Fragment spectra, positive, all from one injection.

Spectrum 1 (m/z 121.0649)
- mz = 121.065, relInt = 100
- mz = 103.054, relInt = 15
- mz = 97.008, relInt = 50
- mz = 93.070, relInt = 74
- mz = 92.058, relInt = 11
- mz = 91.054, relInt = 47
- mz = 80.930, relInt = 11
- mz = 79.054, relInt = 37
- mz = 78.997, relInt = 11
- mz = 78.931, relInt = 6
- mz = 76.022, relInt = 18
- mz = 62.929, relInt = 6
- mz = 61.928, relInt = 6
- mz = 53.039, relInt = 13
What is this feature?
Ion formula C8H9O+; adduct and structure open. (p = 0.99). Retention 3.3 min.
Assigned peaks: 121.065 C8H9O+ precursor; 103.054 C8H7+ (H2O lost); 93.070 C7H9+ (CO lost); 91.054 C7H7+ (CH2O lost); 79.054 C6H7+ (C2H2O lost); 53.039 C4H5+ (C4H4O lost)

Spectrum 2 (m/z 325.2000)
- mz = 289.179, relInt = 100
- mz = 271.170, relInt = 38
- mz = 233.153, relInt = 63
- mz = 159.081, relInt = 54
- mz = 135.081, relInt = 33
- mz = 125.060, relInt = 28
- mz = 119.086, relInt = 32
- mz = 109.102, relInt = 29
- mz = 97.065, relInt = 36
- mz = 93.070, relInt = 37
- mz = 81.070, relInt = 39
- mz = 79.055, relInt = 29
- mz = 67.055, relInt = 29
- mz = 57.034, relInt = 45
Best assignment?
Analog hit: FA 18:2;O3 | [M+H-H2O]+ | delta +13.9793 | +O -H2. Ion formula C18H29O5+. The scaffold is a hypothesis. Retention 4.9 min.
Assigned peaks: 289.179 C18H25O3+ (2 H2O lost); 271.170 C18H23O2+ (3 H2O lost); 159.081 C11H11O+; 135.081 C9H11O+; 125.060 C7H9O2+; 119.086 C9H11+; 109.102 C8H13+; 97.065 C6H9O+; 93.070 C7H9+; 81.070 C6H9+; 79.055 C6H7+; 67.055 C5H7+

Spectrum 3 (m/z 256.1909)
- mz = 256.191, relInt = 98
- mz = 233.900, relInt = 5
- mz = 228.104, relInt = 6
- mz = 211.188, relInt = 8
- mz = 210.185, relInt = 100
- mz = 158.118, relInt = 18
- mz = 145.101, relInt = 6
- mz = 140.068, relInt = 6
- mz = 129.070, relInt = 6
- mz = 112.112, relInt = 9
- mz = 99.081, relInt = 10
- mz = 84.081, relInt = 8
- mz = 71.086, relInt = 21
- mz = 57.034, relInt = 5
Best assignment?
Likely formula C14H25NO3 ([M+H]+, ion C14H26NO3+). (p = 0.80). Retention 5.2 min.
Assigned peaks: 256.191 C14H26NO3+ precursor; 210.185 C13H24NO+ (CH2O2 lost); 158.118 C8H16NO2+ (C6H10O lost); 145.101 C11H13+; 129.070 C10H9+; 112.112 C7H14N+; 99.081 C6H11O+; 84.081 C5H10N+; 71.086 C5H11+; 57.034 C3H5O+

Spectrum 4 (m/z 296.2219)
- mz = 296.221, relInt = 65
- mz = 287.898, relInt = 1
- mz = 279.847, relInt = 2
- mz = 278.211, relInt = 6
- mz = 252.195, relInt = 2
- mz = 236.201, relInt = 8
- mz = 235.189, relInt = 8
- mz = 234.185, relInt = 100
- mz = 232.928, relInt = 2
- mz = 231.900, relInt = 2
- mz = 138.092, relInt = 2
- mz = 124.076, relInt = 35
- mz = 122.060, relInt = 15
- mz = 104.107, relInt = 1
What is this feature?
Tentative composition C17H30NO3+. (p = 0.83). Retention 3.5 min.
Assigned peaks: 296.221 C17H30NO3+ precursor; 278.211 C17H28NO2+ (H2O lost); 236.201 C15H26NO+ (C2H4O2 lost); 234.185 C15H24NO+ (C2H6O2 lost); 124.076 C7H10NO+; 122.060 C7H8NO+

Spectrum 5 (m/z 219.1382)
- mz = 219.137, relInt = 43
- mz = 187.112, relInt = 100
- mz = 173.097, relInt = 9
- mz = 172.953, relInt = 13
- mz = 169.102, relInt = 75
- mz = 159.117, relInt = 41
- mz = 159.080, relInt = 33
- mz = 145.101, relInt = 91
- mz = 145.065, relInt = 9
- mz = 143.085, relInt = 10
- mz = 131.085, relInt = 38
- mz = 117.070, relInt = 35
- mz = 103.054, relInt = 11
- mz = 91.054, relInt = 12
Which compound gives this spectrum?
Ion formula C14H19O2+; adduct and structure open. (p = 1.00). Retention 3.9 min.
Assigned peaks: 219.137 C14H19O2+ precursor; 187.112 C13H15O+ (CH4O lost); 173.097 C12H13O+ (C2H6O lost); 169.102 C13H13+ (CH6O2 lost); 159.117 C12H15+ (C2H4O2 lost); 159.080 C11H11O+ (C3H8O lost); 145.101 C11H13+ (C3H6O2 lost); 145.065 C10H9O+ (C4H10O lost); 143.085 C11H11+ (C3H8O2 lost); 131.085 C10H11+ (C4H8O2 lost); 117.070 C9H9+; 103.054 C8H7+; 91.054 C7H7+

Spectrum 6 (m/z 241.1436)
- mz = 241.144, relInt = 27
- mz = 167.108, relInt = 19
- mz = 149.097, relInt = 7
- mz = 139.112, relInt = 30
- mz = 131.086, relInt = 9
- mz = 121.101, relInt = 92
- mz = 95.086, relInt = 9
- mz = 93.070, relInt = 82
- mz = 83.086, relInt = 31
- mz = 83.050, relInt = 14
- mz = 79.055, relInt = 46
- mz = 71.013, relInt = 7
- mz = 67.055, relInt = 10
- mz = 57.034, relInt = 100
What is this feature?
Ion formula C13H21O4+; adduct and structure open. (p = 0.99). Retention 3.4 min.
Assigned peaks: 241.144 C13H21O4+ precursor; 167.108 C10H15O2+ (C3H6O2 lost); 149.097 C10H13O+ (C3H8O3 lost); 139.112 C9H15O+; 131.086 C10H11+; 121.101 C9H13+; 95.086 C7H11+; 93.070 C7H9+; 83.086 C6H11+; 83.050 C5H7O+; 79.055 C6H7+; 71.013 C3H3O2+; 67.055 C5H7+; 57.034 C3H5O+

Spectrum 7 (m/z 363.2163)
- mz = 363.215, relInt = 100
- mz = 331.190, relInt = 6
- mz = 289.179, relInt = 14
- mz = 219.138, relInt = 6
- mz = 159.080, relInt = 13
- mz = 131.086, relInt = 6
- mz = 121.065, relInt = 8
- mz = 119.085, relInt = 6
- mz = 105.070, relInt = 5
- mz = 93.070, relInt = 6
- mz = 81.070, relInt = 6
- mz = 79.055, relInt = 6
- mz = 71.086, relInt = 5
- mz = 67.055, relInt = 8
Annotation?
Ion formula C21H31O5+; adduct and structure open. (p = 0.98). Retention 4.6 min.
Assigned peaks: 363.215 C21H31O5+ precursor; 331.190 C20H27O4+ (CH4O lost); 289.179 C18H25O3+ (C3H6O2 lost); 219.138 C14H19O2+; 159.080 C11H11O+; 131.086 C10H11+; 121.065 C8H9O+; 119.085 C9H11+; 105.070 C8H9+; 93.070 C7H9+; 81.070 C6H9+; 79.055 C6H7+; 71.086 C5H11+; 67.055 C5H7+

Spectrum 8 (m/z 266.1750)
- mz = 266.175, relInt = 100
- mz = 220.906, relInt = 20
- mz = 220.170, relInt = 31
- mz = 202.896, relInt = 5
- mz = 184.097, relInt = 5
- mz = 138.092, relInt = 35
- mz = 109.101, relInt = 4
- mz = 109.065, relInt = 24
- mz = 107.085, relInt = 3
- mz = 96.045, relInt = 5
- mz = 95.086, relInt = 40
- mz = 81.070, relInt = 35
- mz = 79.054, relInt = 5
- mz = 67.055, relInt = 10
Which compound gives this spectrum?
Ion formula C15H24NO3+; adduct and structure open. (p = 0.99). Retention 5.2 min.
Assigned peaks: 266.175 C15H24NO3+ precursor; 220.170 C14H22NO+ (CH2O2 lost); 184.097 C9H14NO3+ (C6H10 lost); 138.092 C8H12NO+; 109.101 C8H13+; 109.065 C7H9O+; 107.085 C8H11+; 96.045 C5H6NO+; 95.086 C7H11+; 81.070 C6H9+; 79.054 C6H7+; 67.055 C5H7+

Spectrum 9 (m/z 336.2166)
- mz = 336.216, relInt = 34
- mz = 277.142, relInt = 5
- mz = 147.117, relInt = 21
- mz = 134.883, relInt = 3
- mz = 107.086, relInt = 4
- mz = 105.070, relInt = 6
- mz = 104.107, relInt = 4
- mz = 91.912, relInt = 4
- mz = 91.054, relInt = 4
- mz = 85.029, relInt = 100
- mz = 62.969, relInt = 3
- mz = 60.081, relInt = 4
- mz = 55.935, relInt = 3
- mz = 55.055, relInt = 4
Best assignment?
Ion formula C19H30NO4+; adduct and structure open. Class: Fatty Acyls. (p = 1.00). Retention 4.0 min.
Assigned peaks: 336.216 C19H30NO4+ precursor; 277.142 C16H21O4+ (C3H9N lost); 147.117 C11H15+; 105.070 C8H9+; 91.054 C7H7+; 85.029 C4H5O2+

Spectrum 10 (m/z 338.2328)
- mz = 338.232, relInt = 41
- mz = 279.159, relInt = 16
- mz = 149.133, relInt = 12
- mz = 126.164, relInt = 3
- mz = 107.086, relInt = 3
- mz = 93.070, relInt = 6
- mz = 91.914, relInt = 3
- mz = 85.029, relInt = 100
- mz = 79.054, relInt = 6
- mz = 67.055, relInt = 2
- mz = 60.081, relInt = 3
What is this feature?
Lipid: CAR 12:3 (C19H31NO4, [M+H]+). Retention 4.2 min.
Assigned peaks: 338.232 C19H32NO4+ precursor; 279.159 C16H23O4+ (C3H9N lost); 149.133 C11H17+; 93.070 C7H9+; 85.029 C4H5O2+; 79.054 C6H7+

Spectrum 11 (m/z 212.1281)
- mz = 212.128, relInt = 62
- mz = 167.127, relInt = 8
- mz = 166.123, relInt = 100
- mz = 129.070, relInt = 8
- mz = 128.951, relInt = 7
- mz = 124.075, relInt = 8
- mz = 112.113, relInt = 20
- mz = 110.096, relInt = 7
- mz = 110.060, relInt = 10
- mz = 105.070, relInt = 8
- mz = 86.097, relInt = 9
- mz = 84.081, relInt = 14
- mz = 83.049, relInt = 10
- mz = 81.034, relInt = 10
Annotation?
Likely formula C11H17NO3 ([M+H]+, ion C11H18NO3+). (p = 0.79). Retention 3.8 min.
Candidates for C11H17NO3 [M+H]+, with the chance of each: 4-methyl-2-(pent-4-ynoylamino)pentanoic acid, C#CCCC(=O)NC(CC(C)C)C(=O)O, p=0.25; 3-methyl-2-(pent-4-ynoylamino)pentanoic acid, C#CCCC(=O)NC(C(=O)O)C(C)CC, p=0.19; CCC(C)C(NCc1ccco1)C(=O)O, p=0.04; none of these, p=0.52
Assigned peaks: 212.128 C11H18NO3+ precursor; 166.123 C10H16NO+ (CH2O2 lost); 129.070 C10H9+ (CH9NO3 lost); 124.075 C7H10NO+ (C4H8O2 lost); 112.113 C7H14N+; 110.096 C7H12N+; 110.060 C6H8NO+; 105.070 C8H9+; 86.097 C5H12N+; 84.081 C5H10N+; 83.049 C5H7O+; 81.034 C5H5O+

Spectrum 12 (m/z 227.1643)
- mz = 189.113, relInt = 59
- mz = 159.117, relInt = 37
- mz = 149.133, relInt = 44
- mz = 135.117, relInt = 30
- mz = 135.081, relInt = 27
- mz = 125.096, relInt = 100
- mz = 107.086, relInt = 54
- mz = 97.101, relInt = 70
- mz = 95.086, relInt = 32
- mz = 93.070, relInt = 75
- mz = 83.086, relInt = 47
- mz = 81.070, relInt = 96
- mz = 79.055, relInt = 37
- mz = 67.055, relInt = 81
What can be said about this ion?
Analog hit: Dodecanedioic acid | O=C(O)CCCCCCCCCCC(=O)O | [M+H-H2O]+ | delta +14.0157 | +CH2. That gives C13H23O3+. The scaffold is a hypothesis. Retention 5.1 min.
Assigned peaks: 159.117 C12H15+ (CH8O3 lost); 149.133 C11H17+ (C2H6O3 lost); 135.117 C10H15+ (C3H8O3 lost); 125.096 C8H13O+; 107.086 C8H11+; 97.101 C7H13+; 95.086 C7H11+; 93.070 C7H9+; 83.086 C6H11+; 81.070 C6H9+; 79.055 C6H7+; 67.055 C5H7+

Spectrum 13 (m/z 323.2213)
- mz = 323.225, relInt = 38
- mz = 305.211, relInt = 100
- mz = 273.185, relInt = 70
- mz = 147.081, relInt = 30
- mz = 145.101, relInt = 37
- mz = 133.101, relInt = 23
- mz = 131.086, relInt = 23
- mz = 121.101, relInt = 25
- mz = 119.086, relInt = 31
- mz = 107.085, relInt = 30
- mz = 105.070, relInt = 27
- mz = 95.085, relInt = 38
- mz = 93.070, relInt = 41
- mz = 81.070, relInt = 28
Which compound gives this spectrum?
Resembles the [M+H-2H2O]+ spectrum of FA 18:2;O3 (m/z 293.2111); the precursor differs by +CH2O. That gives C19H31O4+. The link is tentative. Retention 4.7 min.
Assigned peaks: 323.225 C19H31O4+ precursor; 305.211 C19H29O3+ (H2O lost); 147.081 C10H11O+; 145.101 C11H13+; 133.101 C10H13+; 131.086 C10H11+; 121.101 C9H13+; 119.086 C9H11+; 107.085 C8H11+; 105.070 C8H9+; 95.085 C7H11+; 93.070 C7H9+; 81.070 C6H9+

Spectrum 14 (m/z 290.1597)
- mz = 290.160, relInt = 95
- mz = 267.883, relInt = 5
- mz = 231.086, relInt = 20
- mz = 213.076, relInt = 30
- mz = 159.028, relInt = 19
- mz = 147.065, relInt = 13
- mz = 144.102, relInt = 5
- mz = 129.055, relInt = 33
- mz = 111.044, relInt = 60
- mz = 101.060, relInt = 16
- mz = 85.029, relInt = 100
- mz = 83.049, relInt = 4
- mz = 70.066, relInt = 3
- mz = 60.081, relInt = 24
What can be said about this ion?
C13H23NO6, seen as [M+H]+: CAR 6:1;O2. The places of the oxygens and of any double bond are not determined. (acylcarnitine). Retention 0.5 min.
Assigned peaks: 290.160 C13H24NO6+ precursor; 231.086 C10H15O6+ (C3H9N lost); 213.076 C10H13O5+ (C3H11NO lost); 144.102 C7H14NO2+; 129.055 C6H9O3+; 111.044 C6H7O2+; 101.060 C5H9O2+; 85.029 C4H5O2+; 83.049 C5H7O+; 60.081 C3H10N+

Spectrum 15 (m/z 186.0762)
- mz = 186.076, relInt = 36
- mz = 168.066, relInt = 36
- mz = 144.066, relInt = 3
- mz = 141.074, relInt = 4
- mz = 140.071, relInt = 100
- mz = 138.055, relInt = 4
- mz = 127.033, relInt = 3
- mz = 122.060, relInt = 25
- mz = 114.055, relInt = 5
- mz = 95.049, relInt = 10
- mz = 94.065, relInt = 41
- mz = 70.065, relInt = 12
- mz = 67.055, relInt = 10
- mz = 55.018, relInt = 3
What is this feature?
Likely formula C8H11NO4 ([M+H]+, ion C8H12NO4+). Class: Carboxylic acids and derivatives. (p = 0.84). Retention 0.3 min.
Candidates for C8H11NO4 [M+H]+, with the chance of each: 2-aminooct-4-ynedioic acid, NC(CC#CCCC(=O)O)C(=O)O, p=0.21; 3-[(E)-2-carboxyethenyl]pyrrolidine-2-carboxylic acid, O=C(O)C=CC1CCNC1C(=O)O, p=0.04; 2-amino-4-prop-1-ynylpentanedioic acid, CC#CC(CC(N)C(=O)O)C(=O)O, p=0.04; none of these, p=0.71
Assigned peaks: 186.076 C8H12NO4+ precursor; 168.066 C8H10NO3+ (H2O lost); 140.071 C7H10NO2+ (CH2O2 lost); 122.060 C7H8NO+ (CH2O2 + H2O lost); 114.055 C5H8NO2+ (C3H4O2 lost); 95.049 C6H7O+ (C2H5NO3 lost); 94.065 C6H8N+ (C2H4O4 lost); 70.065 C4H8N+; 67.055 C5H7+

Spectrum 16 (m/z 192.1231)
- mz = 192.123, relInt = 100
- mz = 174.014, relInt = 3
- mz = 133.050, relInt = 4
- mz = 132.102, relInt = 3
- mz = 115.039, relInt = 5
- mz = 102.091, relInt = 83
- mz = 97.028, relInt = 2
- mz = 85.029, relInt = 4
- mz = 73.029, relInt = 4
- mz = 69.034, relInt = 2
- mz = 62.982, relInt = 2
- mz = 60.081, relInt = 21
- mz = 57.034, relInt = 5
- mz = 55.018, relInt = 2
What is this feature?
Ion formula C8H18NO4+; adduct and structure open. (p = 1.00). Retention 0.3 min.
Candidates for C8H18NO4 [M]+, with the chance of each: C[N+](C)(C)CC(O)C(O)C(O)C=O (in silico), p=0.10; C[N+](C)(C)CC1OC(O)C(O)C1O (in silico), p=0.05; none of these, p=0.85
Assigned peaks: 192.123 C8H18NO4+ precursor; 133.050 C5H9O4+ (C3H9N lost); 132.102 C6H14NO2+ (C2H4O2 lost); 115.039 C5H7O3+ (C3H11NO lost); 102.091 C5H12NO+ (C3H6O3 lost); 85.029 C4H5O2+; 73.029 C3H5O2+; 60.081 C3H10N+; 57.034 C3H5O+

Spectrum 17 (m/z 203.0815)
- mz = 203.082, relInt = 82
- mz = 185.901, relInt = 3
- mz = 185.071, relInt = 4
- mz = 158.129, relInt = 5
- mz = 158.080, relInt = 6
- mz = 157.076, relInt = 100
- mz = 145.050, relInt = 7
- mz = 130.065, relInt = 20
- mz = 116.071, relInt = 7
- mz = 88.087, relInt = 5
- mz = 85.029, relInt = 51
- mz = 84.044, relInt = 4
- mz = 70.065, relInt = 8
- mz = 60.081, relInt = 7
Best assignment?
Ion formula C11H11N2O2+; adduct and structure open. (p = 0.99). Retention 0.5 min.
Candidates for C11H10N2O2 [M+H]+, with the chance of each: Imino-tryptophan, N=C(Cc1c[nH]c2ccccc12)C(=O)O, p=0.07; 1,2,3,6-tetrahydropyrrolo[3,2-e]indole-2-carboxylic acid, O=C(O)C1Cc2c(ccc3[nH]ccc23)N1, p=0.05; none of these, p=0.88
Assigned peaks: 203.082 C11H11N2O2+ precursor; 185.071 C11H9N2O+ (H2O lost); 157.076 C10H9N2+ (CH2O2 lost); 130.065 C9H8N+ (C2H3NO2 lost); 85.029 C4H5O2+; 84.044 C4H6NO+

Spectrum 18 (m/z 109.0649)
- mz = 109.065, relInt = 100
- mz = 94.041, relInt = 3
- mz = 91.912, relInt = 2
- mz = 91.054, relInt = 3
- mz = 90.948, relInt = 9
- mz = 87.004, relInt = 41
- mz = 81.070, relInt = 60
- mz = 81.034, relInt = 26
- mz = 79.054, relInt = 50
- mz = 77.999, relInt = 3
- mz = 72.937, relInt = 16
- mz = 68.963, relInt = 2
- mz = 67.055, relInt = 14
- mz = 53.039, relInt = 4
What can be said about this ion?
Likely formula C7H8O ([M+H]+, ion C7H9O+). (p = 0.95). Retention 2.2 min.
Candidates for C7H8O [M+H]+, with the chance of each: 2-Allylfuran, C=CCc1ccco1, p=0.06; 3-prop-2-enylfuran, C=CCc1ccoc1, p=0.04; none of these, p=0.90
Assigned peaks: 109.065 C7H9O+ precursor; 91.054 C7H7+ (H2O lost); 81.070 C6H9+ (CO lost); 81.034 C5H5O+ (C2H4 lost); 79.054 C6H7+ (CH2O lost); 67.055 C5H7+ (C2H2O lost); 53.039 C4H5+ (C3H4O lost)

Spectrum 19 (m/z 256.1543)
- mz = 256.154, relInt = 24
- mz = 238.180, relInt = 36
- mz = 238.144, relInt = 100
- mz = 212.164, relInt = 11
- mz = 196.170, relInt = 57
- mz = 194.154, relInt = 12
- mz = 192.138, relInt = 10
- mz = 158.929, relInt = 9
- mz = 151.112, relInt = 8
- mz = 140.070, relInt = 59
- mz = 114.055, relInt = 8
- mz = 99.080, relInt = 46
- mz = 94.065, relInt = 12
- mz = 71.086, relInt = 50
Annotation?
Tentative composition C13H22NO4+. (p = 0.87). Retention 2.9 min.
Assigned peaks: 256.154 C13H22NO4+ precursor; 238.144 C13H20NO3+ (H2O lost); 212.164 C12H22NO2+ (CO2 lost); 194.154 C12H20NO+ (CH2O3 lost); 192.138 C12H18NO+ (CH2O2 + H2O lost); 151.112 C10H15O+; 140.070 C7H10NO2+; 114.055 C5H8NO2+; 99.080 C6H11O+; 94.065 C6H8N+; 71.086 C5H11+

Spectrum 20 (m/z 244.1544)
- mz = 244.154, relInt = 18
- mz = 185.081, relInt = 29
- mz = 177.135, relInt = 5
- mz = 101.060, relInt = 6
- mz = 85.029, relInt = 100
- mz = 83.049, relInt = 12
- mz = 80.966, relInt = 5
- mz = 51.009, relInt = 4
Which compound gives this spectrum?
Ion formula C12H22NO4+; adduct and structure open. Class: Fatty Acyls. (p = 1.00). Retention 1.1 min.
Assigned peaks: 244.154 C12H22NO4+ precursor; 185.081 C9H13O4+ (C3H9N lost); 101.060 C5H9O2+; 85.029 C4H5O2+; 83.049 C5H7O+

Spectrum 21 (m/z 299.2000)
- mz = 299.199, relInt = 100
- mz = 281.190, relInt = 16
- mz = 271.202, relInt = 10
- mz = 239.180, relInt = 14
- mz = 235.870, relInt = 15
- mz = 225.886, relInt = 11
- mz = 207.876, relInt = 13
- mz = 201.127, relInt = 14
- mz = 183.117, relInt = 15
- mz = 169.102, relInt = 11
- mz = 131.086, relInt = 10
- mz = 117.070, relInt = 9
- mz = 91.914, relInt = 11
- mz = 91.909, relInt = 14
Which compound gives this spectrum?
Ion formula C20H27O2+; adduct and structure open. (p = 0.97). Retention 4.5 min.
Assigned peaks: 299.199 C20H27O2+ precursor; 281.190 C20H25O+ (H2O lost); 239.180 C18H23+ (C2H4O2 lost); 201.127 C14H17O+ (C6H10O lost); 183.117 C14H15+; 169.102 C13H13+; 131.086 C10H11+; 117.070 C9H9+

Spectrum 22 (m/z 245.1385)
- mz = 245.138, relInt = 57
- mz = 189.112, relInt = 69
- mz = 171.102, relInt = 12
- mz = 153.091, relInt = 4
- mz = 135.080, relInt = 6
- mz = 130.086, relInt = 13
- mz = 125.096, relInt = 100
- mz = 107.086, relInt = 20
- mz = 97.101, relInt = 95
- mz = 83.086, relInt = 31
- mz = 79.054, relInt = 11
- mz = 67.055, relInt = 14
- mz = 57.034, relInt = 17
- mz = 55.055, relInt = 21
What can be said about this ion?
Ion formula C12H21O5+; adduct and structure open. (p = 1.00). Retention 3.0 min.
Assigned peaks: 245.138 C12H21O5+ precursor; 189.112 C9H17O4+ (C3H4O lost); 171.102 C9H15O3+ (C3H6O2 lost); 153.091 C9H13O2+ (C3H8O3 lost); 135.080 C9H11O+; 125.096 C8H13O+; 107.086 C8H11+; 97.101 C7H13+; 83.086 C6H11+; 79.054 C6H7+; 67.055 C5H7+; 57.034 C3H5O+; 55.055 C4H7+

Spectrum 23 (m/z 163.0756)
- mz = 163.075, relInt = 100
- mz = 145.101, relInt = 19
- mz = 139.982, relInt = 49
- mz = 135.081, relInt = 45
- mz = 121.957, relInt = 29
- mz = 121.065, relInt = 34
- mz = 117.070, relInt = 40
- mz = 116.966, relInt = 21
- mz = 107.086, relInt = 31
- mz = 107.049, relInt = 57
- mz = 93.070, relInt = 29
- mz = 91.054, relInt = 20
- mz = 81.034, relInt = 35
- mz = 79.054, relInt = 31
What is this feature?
Ion formula C10H11O2+; adduct and structure open. (p = 1.00). Retention 3.3 min.
Assigned peaks: 163.075 C10H11O2+ precursor; 135.081 C9H11O+ (CO lost); 121.065 C8H9O+ (C2H2O lost); 117.070 C9H9+ (CH2O2 lost); 107.086 C8H11+ (C2O2 lost); 107.049 C7H7O+ (C3H4O lost); 93.070 C7H9+ (C3H2O2 lost); 91.054 C7H7+ (C3H4O2 lost); 81.034 C5H5O+ (C5H6O lost); 79.054 C6H7+ (C4H4O2 lost)

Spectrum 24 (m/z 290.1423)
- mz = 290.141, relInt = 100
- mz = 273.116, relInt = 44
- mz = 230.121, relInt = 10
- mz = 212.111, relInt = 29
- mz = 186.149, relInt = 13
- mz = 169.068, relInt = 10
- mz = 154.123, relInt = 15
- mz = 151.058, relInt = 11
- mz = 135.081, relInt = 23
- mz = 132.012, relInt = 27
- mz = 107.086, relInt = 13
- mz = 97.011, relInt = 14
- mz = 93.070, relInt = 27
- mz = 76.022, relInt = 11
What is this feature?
Likely formula C13H23NO4S ([M+H]+, ion C13H24NO4S+). Class: Carboxylic acids and derivatives. (p = 0.93). Retention 3.4 min.
Candidates for C13H23NO4S [M+H]+, with the chance of each: COC(=O)CCCCCCCC1NC(C(=O)O)CS1 (in silico), p=0.19; none of these, p=0.81
Assigned peaks: 290.141 C13H24NO4S+ precursor; 273.116 C13H21O4S+ (NH3 lost); 230.121 C11H20NO2S+ (C2H4O2 lost); 212.111 C11H18NOS+ (C2H6O3 lost); 186.149 C10H20NO2+; 169.068 C9H13OS+; 154.123 C9H16NO+; 151.058 C9H11S+; 135.081 C9H11O+; 132.012 C4H6NO2S+; 107.086 C8H11+; 97.011 C5H5S+; 93.070 C7H9+; 76.022 C2H6NS+

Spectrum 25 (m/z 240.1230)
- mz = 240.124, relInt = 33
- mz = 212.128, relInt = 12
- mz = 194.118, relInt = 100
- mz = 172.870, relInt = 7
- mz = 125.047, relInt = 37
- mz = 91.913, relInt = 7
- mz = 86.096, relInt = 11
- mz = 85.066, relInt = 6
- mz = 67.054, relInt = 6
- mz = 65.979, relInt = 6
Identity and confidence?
Likely formula C12H17NO4 ([M+H]+, ion C12H18NO4+). Class: Carboxylic acids and derivatives. (p = 0.95). Retention 2.9 min.
Candidates for C12H17NO4 [M+H]+, with the chance of each: CC(C)CC(Nc1ccc(O)c(O)c1)C(=O)O (in silico), p=0.16; none of these, p=0.84
Assigned peaks: 240.124 C12H18NO4+ precursor; 212.128 C11H18NO3+ (CO lost); 194.118 C11H16NO2+ (CH2O2 lost); 125.047 C6H7NO2+•; 86.096 C5H12N+; 67.054 C5H7+

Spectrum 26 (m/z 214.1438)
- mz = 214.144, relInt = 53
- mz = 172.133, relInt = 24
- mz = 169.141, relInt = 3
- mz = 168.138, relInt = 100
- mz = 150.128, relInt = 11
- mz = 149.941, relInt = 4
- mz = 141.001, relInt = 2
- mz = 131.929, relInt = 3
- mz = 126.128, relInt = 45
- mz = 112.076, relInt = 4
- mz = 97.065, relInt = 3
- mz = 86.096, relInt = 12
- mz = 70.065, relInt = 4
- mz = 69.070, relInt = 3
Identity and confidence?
Likely formula C11H19NO3 ([M+H]+, ion C11H20NO3+). Class: Carboxylic acids and derivatives. (p = 0.96). Retention 3.9 min.
Candidates for C11H19NO3 [M+H]+, with the chance of each: 4-methyl-2-[[(Z)-4-oxopent-2-en-2-yl]amino]pentanoic acid, CC(=O)C=C(C)NC(CC(C)C)C(=O)O, p=0.30; CCC(C)C(NC(C)=CC(C)=O)C(=O)O (in silico), p=0.03; none of these, p=0.67
Assigned peaks: 214.144 C11H20NO3+ precursor; 172.133 C9H18NO2+ (C2H2O lost); 168.138 C10H18NO+ (CH2O2 lost); 150.128 C10H16N+ (CH2O2 + H2O lost); 126.128 C8H16N+ (C3H4O3 lost); 86.096 C5H12N+

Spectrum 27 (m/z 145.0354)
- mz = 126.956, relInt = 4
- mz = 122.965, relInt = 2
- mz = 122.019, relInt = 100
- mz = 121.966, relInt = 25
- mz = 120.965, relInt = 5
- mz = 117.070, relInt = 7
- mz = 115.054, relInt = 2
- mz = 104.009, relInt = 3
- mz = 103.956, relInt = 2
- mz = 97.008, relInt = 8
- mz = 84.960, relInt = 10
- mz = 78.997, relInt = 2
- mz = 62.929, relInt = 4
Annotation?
Unassigned. Retention 3.5 min.

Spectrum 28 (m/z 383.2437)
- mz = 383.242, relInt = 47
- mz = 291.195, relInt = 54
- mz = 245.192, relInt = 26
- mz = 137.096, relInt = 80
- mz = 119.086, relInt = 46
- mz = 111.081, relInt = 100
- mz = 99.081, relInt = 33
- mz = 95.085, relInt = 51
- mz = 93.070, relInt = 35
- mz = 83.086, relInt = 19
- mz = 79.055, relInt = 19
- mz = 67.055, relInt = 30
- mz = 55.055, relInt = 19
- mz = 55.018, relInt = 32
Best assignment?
Ion formula C21H35O6+; adduct and structure open. (p = 0.95). Retention 4.7 min.
Assigned peaks: 383.242 C21H35O6+ precursor; 291.195 C18H27O3+ (C3H8O3 lost); 137.096 C9H13O+; 119.086 C9H11+; 111.081 C7H11O+; 99.081 C6H11O+; 95.085 C7H11+; 93.070 C7H9+; 83.086 C6H11+; 79.055 C6H7+; 67.055 C5H7+; 55.055 C4H7+; 55.018 C3H3O+

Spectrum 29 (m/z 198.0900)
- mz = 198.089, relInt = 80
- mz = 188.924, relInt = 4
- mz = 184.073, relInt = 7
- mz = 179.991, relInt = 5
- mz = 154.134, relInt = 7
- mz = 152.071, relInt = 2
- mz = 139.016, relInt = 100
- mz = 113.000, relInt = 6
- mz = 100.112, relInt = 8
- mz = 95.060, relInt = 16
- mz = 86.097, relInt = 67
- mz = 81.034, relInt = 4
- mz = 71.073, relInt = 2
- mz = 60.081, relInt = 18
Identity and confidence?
Ion formula C6H17NO4P+; adduct and structure open. (p = 0.91). Retention 0.4 min.
Candidates for C6H16NO4P [M+H]+, with the chance of each: 2-[hydroxy(methoxy)phosphoryl]oxyethyl-trimethylazanium, COP(=O)([O-])OCC[N+](C)(C)C, p=0.17; none of these, p=0.83
Assigned peaks: 198.089 C6H17NO4P+ precursor; 184.073 C5H15NO4P+ (CH2 lost); 139.016 C3H8O4P+ (C3H9N lost); 113.000 CH6O4P+ (C5H11N lost); 100.112 C6H14N+ (H3PO4 lost); 86.097 C5H12N+; 60.081 C3H10N+

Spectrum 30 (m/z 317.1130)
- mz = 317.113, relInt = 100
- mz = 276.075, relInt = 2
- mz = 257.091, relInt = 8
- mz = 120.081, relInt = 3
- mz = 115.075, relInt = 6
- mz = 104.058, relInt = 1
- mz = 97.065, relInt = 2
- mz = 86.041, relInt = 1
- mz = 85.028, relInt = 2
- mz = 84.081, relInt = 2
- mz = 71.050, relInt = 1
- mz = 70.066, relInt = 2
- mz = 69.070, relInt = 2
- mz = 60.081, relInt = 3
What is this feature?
Level 4: C16H16N2O5 | [M+H]+. Retention 0.6 min.
Assigned peaks: 317.113 C16H17N2O5+ precursor; 257.091 C14H13N2O3+ (C2H4O2 lost); 120.081 C8H10N+; 115.075 C6H11O2+; 97.065 C6H9O+; 85.028 C4H5O2+; 84.081 C5H10N+; 71.050 C4H7O+; 70.066 C4H8N+; 69.070 C5H9+; 60.081 C3H10N+

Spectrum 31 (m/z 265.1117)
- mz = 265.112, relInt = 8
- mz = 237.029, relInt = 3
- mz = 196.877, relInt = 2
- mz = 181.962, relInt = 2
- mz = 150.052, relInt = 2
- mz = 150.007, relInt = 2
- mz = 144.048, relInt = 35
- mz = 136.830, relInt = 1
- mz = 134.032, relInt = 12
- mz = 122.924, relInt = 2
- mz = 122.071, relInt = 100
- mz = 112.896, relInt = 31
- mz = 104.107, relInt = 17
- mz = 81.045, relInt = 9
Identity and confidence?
Ion formula C12H17N4OS+; adduct and structure open. Class: Diazines. (p = 1.00). Retention 0.2 min.
Assigned peaks: 265.112 C12H17N4OS+ precursor; 144.048 C6H10NOS+; 122.071 C6H8N3+; 81.045 C4H5N2+

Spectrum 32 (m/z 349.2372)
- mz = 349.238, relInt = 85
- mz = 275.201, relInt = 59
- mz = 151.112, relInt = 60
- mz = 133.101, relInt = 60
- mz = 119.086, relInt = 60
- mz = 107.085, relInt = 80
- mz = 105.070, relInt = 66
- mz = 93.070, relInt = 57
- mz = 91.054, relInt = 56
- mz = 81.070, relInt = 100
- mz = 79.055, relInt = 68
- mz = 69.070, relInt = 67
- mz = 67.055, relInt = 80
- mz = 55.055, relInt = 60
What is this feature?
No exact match. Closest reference: FA 18:3;O2 ([M+H-H2O]+ 293.2111), shifted by +56.0262 (+C3H4O). That gives C21H33O4+. The link is tentative. Retention 4.8 min.
Assigned peaks: 349.238 C21H33O4+ precursor; 275.201 C18H27O2+ (C3H6O2 lost); 151.112 C10H15O+; 133.101 C10H13+; 119.086 C9H11+; 107.085 C8H11+; 105.070 C8H9+; 93.070 C7H9+; 91.054 C7H7+; 81.070 C6H9+; 79.055 C6H7+; 69.070 C5H9+; 67.055 C5H7+; 55.055 C4H7+

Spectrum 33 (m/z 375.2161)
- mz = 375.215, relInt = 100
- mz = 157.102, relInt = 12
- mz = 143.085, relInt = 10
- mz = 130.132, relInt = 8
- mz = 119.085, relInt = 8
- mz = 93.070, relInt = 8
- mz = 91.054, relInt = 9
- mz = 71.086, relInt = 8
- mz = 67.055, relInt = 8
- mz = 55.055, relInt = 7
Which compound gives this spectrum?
Ion formula C22H31O5+; adduct and structure open. (p = 0.94). Retention 5.2 min.
Assigned peaks: 375.215 C22H31O5+ precursor; 157.102 C12H13+; 143.085 C11H11+; 119.085 C9H11+; 93.070 C7H9+; 91.054 C7H7+; 71.086 C5H11+; 67.055 C5H7+; 55.055 C4H7+

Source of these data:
Species: Mus musculus
Instrument: Q Exactive
Method: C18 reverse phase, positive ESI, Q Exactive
Sex: female
Material: kidney
Extract: methanol-water (1:1)
Title: ABX 3D Mouse Plates 17-21
